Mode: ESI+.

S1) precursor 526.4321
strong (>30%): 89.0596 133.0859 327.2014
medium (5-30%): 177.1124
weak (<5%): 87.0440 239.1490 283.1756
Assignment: Ion C27H60NO8+, likely [M+NH4]+ of C27H56O8; structure open. Class: Organooxygen compounds. It comes off at 11.3 min.
Ranked candidates for C27H56O8 [M+NH4]+: 19% CCCCCCCCCCCCCOCCOCCOCCOCCOCCOCCOCCO; 10% CCCCCCCCCCCC(C)OCCOCCOCCOCCOCCOCCOCCO (in silico); 71% something else
Annotated peaks: 327.2014 C14H31O8+; 283.1756 C12H27O7+; 239.1490 C10H23O6+

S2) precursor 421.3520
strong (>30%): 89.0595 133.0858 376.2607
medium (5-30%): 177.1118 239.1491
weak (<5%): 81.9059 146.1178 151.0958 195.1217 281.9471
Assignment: Ion C23H49O6+, likely [M+H]+ of C23H48O6; structure open. Class: Organooxygen compounds. It comes off at 11.7 min.
Ranked candidates for C23H48O6 [M+H]+: 16% 2-[2-[2-[2-(2-tridecoxyethoxy)ethoxy]ethoxy]ethoxy]ethanol, CCCCCCCCCCCCCOCCOCCOCCOCCOCCO; 8% CCCCCCCCCCCC(C)OCCOCCOCCOCCOCCO (in silico); 76% something else
Annotated peaks: 239.1491 C10H23O6+; 151.0958 C6H15O4+

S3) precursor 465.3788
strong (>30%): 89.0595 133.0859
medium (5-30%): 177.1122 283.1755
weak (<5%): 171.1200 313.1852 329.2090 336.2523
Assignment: Ion C25H53O7+, likely [M+H]+ of C25H52O7; structure open. Class: Organooxygen compounds. It comes off at 11.7 min.
Ranked candidates for C25H52O7 [M+H]+: 18% CCCCCCCCCCCCCOCCOCCOCCOCCOCCOCCO; 9% CCCCCCCCCCCC(C)OCCOCCOCCOCCOCCOCCO (in silico); 73% something else
Annotated peaks: 283.1755 C12H27O7+

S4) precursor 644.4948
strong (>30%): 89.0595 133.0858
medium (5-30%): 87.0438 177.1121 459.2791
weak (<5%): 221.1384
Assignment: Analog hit: Polidocanol | CCCCCCCCCCCCOCCOCCOCCOCCOCCOCCOCCOCCOCCO | [M+NH4]+ | delta +44.0262 | +C2H4O. That gives C32H66O11 ([M+NH4]+). Treat the relationship as a lead only. It comes off at 11.9 min.
Annotated peaks: 459.2791 C20H43O11+; 221.1384 C10H21O5+; 177.1121 C8H17O4+; 133.0858 C6H13O3+; 89.0595 C4H9O2+; 87.0438 C4H7O2+

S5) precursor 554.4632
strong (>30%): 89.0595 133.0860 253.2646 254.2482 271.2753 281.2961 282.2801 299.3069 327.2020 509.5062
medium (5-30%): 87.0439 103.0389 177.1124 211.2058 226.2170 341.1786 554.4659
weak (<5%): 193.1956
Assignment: Composition C29H64NO8+; not identified further. It comes off at 12.4 min.
Annotated peaks: 554.4659 C29H64NO8+ precursor; 327.2020 C14H31O8+; 282.2801 C18H36NO+; 254.2482 C16H32NO+; 226.2170 C14H28NO+; 211.2058 C14H27O+; 193.1956 C14H25+; 103.0389 C4H7O3+; 87.0439 C4H7O2+

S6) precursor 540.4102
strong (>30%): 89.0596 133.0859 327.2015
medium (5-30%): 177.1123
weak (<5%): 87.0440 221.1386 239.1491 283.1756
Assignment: Ion C27H58NO9+, likely [M+NH4]+ of C27H54O9; structure open. Class: Carboxylic acids and derivatives. It comes off at 12.4 min.
Ranked candidates for C27H54O9 [M+NH4]+: 27% CCCCCCCCCCCCCOCCOCCOCCOCCOCCOCCOCC(=O)O; 3% CCCCCCCCCCCCCOC(=O)COCCOCCOCCOCCOCCOCCO (in silico); 70% something else
Annotated peaks: 327.2015 C14H31O8+; 283.1756 C12H27O7+; 239.1491 C10H23O6+; 177.1123 C8H17O4+; 133.0859 C6H13O3+; 89.0596 C4H9O2+

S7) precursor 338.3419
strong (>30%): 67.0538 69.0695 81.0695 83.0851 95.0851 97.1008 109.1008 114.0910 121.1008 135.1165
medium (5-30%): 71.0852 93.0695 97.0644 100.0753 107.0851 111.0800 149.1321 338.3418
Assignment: C22H43NO, seen as [M+H]+: FA 22:1 amide. Class: fatty acid amide. It comes off at 12.4 min.
Annotated peaks: 338.3418 C22H44NO+ precursor; 149.1321 C11H17+; 135.1165 C10H15+; 121.1008 C9H13+; 114.0910 C6H12NO+; 111.0800 C7H11O+; 109.1008 C8H13+; 107.0851 C8H11+; 100.0753 C5H10NO+; 97.1008 C7H13+; 97.0644 C6H9O+; 95.0851 C7H11+; 93.0695 C7H9+; 83.0851 C6H11+; 81.0695 C6H9+; 71.0852 C5H11+; 69.0695 C5H9+; 67.0538 C5H7+

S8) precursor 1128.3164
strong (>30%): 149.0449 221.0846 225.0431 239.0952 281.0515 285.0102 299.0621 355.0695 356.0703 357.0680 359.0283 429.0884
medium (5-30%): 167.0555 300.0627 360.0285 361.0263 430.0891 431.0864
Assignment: Not annotated. It comes off at 12.6 min.

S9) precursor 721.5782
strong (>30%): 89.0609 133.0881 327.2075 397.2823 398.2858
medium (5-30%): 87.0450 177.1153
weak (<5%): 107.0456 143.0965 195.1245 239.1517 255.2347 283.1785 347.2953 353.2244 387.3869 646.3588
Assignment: No annotation. It comes off at 13.0 min.

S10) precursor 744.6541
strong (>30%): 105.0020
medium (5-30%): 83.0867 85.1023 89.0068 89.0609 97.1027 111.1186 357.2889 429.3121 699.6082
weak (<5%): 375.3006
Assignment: No annotation. It comes off at 13.1 min.

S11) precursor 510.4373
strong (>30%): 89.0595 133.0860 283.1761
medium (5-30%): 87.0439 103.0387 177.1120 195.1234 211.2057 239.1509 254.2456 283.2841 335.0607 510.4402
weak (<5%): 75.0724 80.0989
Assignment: Ion C27H60NO7+, likely [M+NH4]+ of C27H56O7; structure open. It comes off at 13.1 min.
Ranked candidates for C27H56O7 [M+NH4]+: 36% CCCCCCCCCCCCCCCOCCOCCOCCOCCOCCOCCO; 7% CCCCCCCCCCCCCC(C)OCCOCCOCCOCCOCCOCCO (in silico); 57% something else
Annotated peaks: 510.4402 C27H60NO7+ precursor; 283.1761 C12H27O7+; 211.2057 C14H27O+; 195.1234 C8H19O5+; 103.0387 C4H7O3+; 87.0439 C4H7O2+

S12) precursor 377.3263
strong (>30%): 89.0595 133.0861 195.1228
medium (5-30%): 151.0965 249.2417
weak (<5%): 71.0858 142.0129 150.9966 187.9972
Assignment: Ion C21H45O5+, likely [M+H]+ of C21H44O5; structure open. Class: Organooxygen compounds. It comes off at 13.1 min.
Ranked candidates for C21H44O5 [M+H]+: 46% 2-[2-[2-(2-tridecoxyethoxy)ethoxy]ethoxy]ethanol, CCCCCCCCCCCCCOCCOCCOCCOCCO; 3% 2-[2-[2-[2-(11-methyldodecoxy)ethoxy]ethoxy]ethoxy]ethanol, CC(C)CCCCCCCCCCOCCOCCOCCOCCO; 51% something else
Annotated peaks: 195.1228 C8H19O5+; 151.0965 C6H15O4+; 71.0858 C5H11+

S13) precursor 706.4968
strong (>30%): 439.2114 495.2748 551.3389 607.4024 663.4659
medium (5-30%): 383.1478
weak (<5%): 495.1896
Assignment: Unassigned. It comes off at 13.2 min.

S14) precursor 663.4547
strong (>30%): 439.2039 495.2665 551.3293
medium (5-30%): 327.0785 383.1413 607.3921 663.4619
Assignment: Level 2: Tris(2,4-di-tert-butylphenyl)phosphate | C42H63O4P | [M+H]+ | CC(C)(C)c1ccc(OP(=O)(Oc2ccc(C(C)(C)C)cc2C(C)(C)C)Oc2ccc(C(C)(C)C)cc2C(C)(C)C)c(C(C)(C)C)c1. (Organic phosphoric acids and derivatives). It comes off at 13.2 min.
Annotated peaks: 607.3921 C38H56O4P+ loss of C4H8; 551.3293 C34H48O4P+; 495.2665 C30H40O4P+; 439.2039 C26H32O4P+; 383.1413 C22H24O4P+

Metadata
Source: Amycolatopsis japonicum
Mass spectrometer: Orbitrap ID-X
Preparation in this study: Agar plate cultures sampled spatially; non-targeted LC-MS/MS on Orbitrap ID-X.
Sample metadata: setting: agar plate
Dataset: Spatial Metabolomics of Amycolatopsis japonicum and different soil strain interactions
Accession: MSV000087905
